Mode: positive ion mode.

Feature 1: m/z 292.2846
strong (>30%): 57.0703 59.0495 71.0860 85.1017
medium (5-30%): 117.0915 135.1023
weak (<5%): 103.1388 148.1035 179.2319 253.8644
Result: C16H38NO3+; most likely C16H34O3 as [M+NH4]+. No structure assigned. Eluted at 2.5 min. Energy setting: 35.
Annotated peaks: 135.1023: C6H15O3+; 117.0915: C6H13O2+; 85.1017: C6H13+; 71.0860: C5H11+; 59.0495: C3H7O+; 57.0703: C4H9+

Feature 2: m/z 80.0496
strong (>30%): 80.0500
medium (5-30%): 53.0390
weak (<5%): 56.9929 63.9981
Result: The ion is C5H6N+. May be an in-source fragment. Eluted at 2.6 min. Energy setting: 35.
Annotated peaks: 80.0500: precursor; 53.0390: C4H5+

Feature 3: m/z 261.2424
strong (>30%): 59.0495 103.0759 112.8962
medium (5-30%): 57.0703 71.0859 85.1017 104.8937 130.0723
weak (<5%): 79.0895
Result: C15H33O3+; most likely C15H32O3 as [M+H]+. No structure assigned. Class: Organooxygen compounds. Eluted at 2.5 min. Energy setting: 35.
Possible structures for C15H32O3 [M+H]+ (probability): 1-[2-(2-methoxyethoxy)ethoxy]decane, CCCCCCCCCCOCCOCCOC: 0.45; something else: 0.55
Annotated peaks: 103.0759: C5H11O2+; 85.1017: C6H13+; 71.0859: C5H11+; 59.0495: C3H7O+; 57.0703: C4H9+

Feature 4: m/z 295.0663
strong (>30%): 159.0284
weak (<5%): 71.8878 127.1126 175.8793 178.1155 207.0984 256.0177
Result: The ion is C10H8N8NaO2+. This ion alone may not settle the call. Eluted at 2.5 min. Energy setting: 35.
Annotated peaks: 159.0284: C5H4N4NaO+

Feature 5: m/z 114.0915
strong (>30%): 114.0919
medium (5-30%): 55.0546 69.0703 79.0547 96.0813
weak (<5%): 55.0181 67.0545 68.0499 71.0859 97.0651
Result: The ion is C6H12NO+. Eluted at 2.6 min. Energy setting: 35.
Annotated peaks: 114.0919: precursor; 97.0651: C6H9O+; 96.0813: C6H10N+; 79.0547: C6H7+; 71.0859: C5H11+; 69.0703: C5H9+; 68.0499: C4H6N+; 67.0545: C5H7+; 55.0546: C4H7+; 55.0181: C3H3O+

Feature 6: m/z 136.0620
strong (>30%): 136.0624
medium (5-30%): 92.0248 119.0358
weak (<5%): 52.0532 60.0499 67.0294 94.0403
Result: The ion is C5H6N5+. Class: Imidazopyrimidines. Eluted at 2.5 min. Energy setting: 35.
Annotated peaks: 136.0624: precursor; 119.0358: C5H3N4+; 94.0403: C4H4N3+; 92.0248: C4H2N3+; 67.0294: C3H3N2+

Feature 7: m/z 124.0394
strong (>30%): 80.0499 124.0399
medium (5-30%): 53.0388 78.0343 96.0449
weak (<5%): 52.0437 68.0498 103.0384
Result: nicotinic acid, C6H5NO2, [M+H]+, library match (level 2). SMILES O=C(O)c1cccnc1 Ambiguous: Isonicotinic acid (O=C(O)c1ccncc1) fits too. Belongs to Pyridines and derivatives. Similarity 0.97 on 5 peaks. Eluted at 2.5 min. Energy setting: 35.
Annotated peaks: 124.0399: precursor; 96.0449: C5H6NO+; 80.0499: C5H6N+; 78.0343: C5H4N+; 68.0498: C4H6N+; 53.0388: C4H5+

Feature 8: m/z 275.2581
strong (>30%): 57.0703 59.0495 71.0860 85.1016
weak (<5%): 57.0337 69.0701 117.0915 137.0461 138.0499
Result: C16H35O3+; most likely C16H34O3 as [M+H]+. No structure assigned. Eluted at 2.6 min. Energy setting: 35.
Possible structures for C16H34O3 [M+H]+ (probability): 1-(1-decoxypropan-2-yloxy)propan-2-ol, CCCCCCCCCCOCC(C)OCC(C)O: 0.11; CC(C)CCCC(C)CCOCC(C)OCC(C)O (in silico): 0.08; something else: 0.81
Annotated peaks: 85.1016: C6H13+; 71.0860: C5H11+; 59.0495: C3H7O+; 57.0703: C4H9+

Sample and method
Source: Vibrio cholerae
Acquired on: Thermo Fusion Orbitrap
Study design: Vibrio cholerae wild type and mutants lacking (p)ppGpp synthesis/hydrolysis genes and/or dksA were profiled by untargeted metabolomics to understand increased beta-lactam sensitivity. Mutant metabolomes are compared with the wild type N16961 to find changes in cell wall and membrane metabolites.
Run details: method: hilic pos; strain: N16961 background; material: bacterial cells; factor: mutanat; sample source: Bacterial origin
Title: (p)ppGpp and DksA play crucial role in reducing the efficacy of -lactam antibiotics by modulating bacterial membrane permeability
